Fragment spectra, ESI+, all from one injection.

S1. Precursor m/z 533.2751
strong (>30%): 112.076 [C6H10NO+] 120.081 [C8H10N+] 140.070 [C7H10NO2+] 202.122 [C13H16NO+] 251.138 [C13H19N2O3+]
medium (5-30%): 70.066 [C4H8N+] 349.190 [C22H25N2O2+ (loss of C8H12N2O3)] 370.211 [C21H28N3O3+ (loss of C9H9NO2)] 386.208 [C21H28N3O4+ (loss of C9H9NO)] 398.205 533.276 [precursor]
weak (<5%): 73.917 82.912 82.917 92.027 135.116 212.106 223.144 [C12H19N2O2+] 281.128 283.144 [C17H19N2O2+] 287.164 304.169 [C21H22NO+] 495.287
Assignment: C30H37N4O5+; most likely C30H36N4O5 as [M+H]+. No structure assigned. RT 404 s.
Chance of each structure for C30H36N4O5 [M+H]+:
CC(=O)N1CCCC1C(=O)NC1C(=O)NC(Cc2ccccc2)C(=O)NC=Cc2ccc(cc2)OC1C(C)C (in silico), p=22%
not listed, p=78%

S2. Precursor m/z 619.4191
strong (>30%): 455.351 [C30H47O3+ (loss of C6H12O5)] 473.362 [C30H49O4+ (loss of C6H10O4)]
medium (5-30%): 69.070 [C5H9+] 71.050 [C4H7O+] 95.086 [C7H11+] 107.086 [C8H11+] 109.101 [C8H13+] 121.101 [C9H13+] 123.117 [C9H15+] 135.117 [C10H15+] 137.132 [C10H17+] 149.132 [C11H17+] 187.148 [C14H19+] 191.179 [C14H23+] 203.179 [C15H23+] 247.169 [C16H23O2+] 369.279 [C25H37O2+] 419.330 437.341 [C30H45O2+ (loss of C6H14O6)]
weak (<5%): 81.070 [C6H9+] 85.029 [C4H5O2+] 119.086 125.096 [C8H13O+] 129.055 133.101 [C10H13+] 147.117 159.117 161.133 163.148 173.132 175.148 [C13H19+] 189.163 [C14H21+] 315.231 [C21H31O2+] 387.289 395.330 399.289
Assignment: C36H59O8+; most likely C36H58O8 as [M+H]+. No structure assigned. RT 405 s.

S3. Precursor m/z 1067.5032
strong (>30%): 127.039 [C6H7O3+] 231.050 [C9H11O7+] 455.351
medium (5-30%): 81.034 [C5H5O+] 85.029 [C4H5O2+] 97.029 [C5H5O2+] 99.045 [C5H7O2+] 109.029 [C6H5O2+] 109.101 [C8H13+] 111.044 [C6H7O2+] 123.117 [C9H15+] 129.054 [C6H9O3+] 135.116 [C10H15+] 147.065 [C6H11O4+] 187.148 [C14H19+] 213.039 [C9H9O6+] 317.050 335.060 437.340 533.361 747.473 [C35H71O16+]
weak (<5%): 81.070 95.086 105.018 [C3H5O4+] 107.086 [C8H11+] 115.039 [C5H7O3+] 191.179 [C14H23+] 225.077 243.085 [C9H16NaO6+] 247.171 293.906 299.040 [C12H11O9+] 419.326 547.373 747.602
Assignment: The ion is C51H80NaO22+. This ion alone may not settle the call. RT 411 s.

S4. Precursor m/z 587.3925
strong (>30%): 73.029 [C3H5O2+] 95.086 [C7H11+] 109.101 [C8H13+] 115.039 [C5H7O3+] 121.101 [C9H13+] 123.117 [C9H15+] 135.117 [C10H15+] 191.179 [C14H23+] 247.169 [C16H23O2+] 437.340 [C30H45O2+ (loss of C5H10O5)] 455.351 [C30H47O3+ (loss of C5H8O4)] 587.393 [precursor]
medium (5-30%): 69.070 [C5H9+] 81.070 [C6H9+] 107.086 [C8H11+] 119.086 [C9H11+] 133.101 [C10H13+] 137.132 [C10H17+] 147.117 [C11H15+] 149.132 [C11H17+] 159.116 [C12H15+] 161.133 [C12H17+] 163.148 [C12H19+] 173.132 [C13H17+] 175.147 [C13H19+] 177.163 [C13H21+] 187.096 [C9H15O4+] 187.148 [C14H19+] 189.163 [C14H21+] 201.163 [C15H21+] 203.179 [C15H23+] 315.231 [C21H31O2+] 369.277 [C25H37O2+] 467.352 [C31H47O3+ (loss of C4H8O4)] 533.362 [C35H49O4+ (loss of 3 H2O)] 551.374 [C35H51O5+ (loss of 2 H2O)]
Assignment: The ion is C35H55O7+. RT 412 s.
Chance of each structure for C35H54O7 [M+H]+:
18-Dehydroursolic acid 3-arabinoside, CC1=C2C3=CCC4C5(C)CCC(OC6OCC(O)C(O)C6O)C(C)(C)C5CCC4(C)C3(C)CCC2(C(=O)O)CCC1C, p=7%
CC1C2C3=CCC4C5(C)CCC(OC6OCC(O)C(O)C6O)C(C)(C)C5CCC4(C)C3(C)CCC23CCC1(C)OC3=O, p=4%
not listed, p=89%

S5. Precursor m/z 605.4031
strong (>30%): 73.029 [C3H5O2+] 95.086 [C7H11+] 109.101 [C8H13+] 115.039 [C5H7O3+] 121.101 [C9H13+] 123.117 [C9H15+] 135.117 [C10H15+] 191.179 [C14H23+] 369.278 [C25H37O2+] 437.341 [C30H45O2+ (loss of C5H12O6)] 605.404 [precursor]
medium (5-30%): 69.070 [C5H9+] 81.070 [C6H9+] 97.029 [C5H5O2+] 107.086 [C8H11+] 119.086 [C9H11+] 125.096 [C8H13O+] 133.101 [C10H13+] 137.132 [C10H17+] 147.117 [C11H15+] 149.132 [C11H17+] 159.117 [C12H15+] 161.132 [C12H17+] 163.148 [C12H19+] 173.132 [C13H17+] 175.148 [C13H19+] 177.163 [C13H21+] 187.147 [C14H19+] 189.163 [C14H21+] 201.163 [C15H21+] 203.179 245.153 [C16H21O2+] 315.231 [C21H31O2+] 419.330 455.351 [C30H47O3+ (loss of C5H10O5)] 587.394 [C35H55O7+ (loss of H2O)]
Assignment: C35H57O8+; most likely C35H56O8 as [M+H]+. No structure assigned. RT 413 s.

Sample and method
Sample origin: Ceanothus americanus
Instrument: Orbitrap Fusion
Material: leaf
Setting: botanical garden, adult live plants
Dataset: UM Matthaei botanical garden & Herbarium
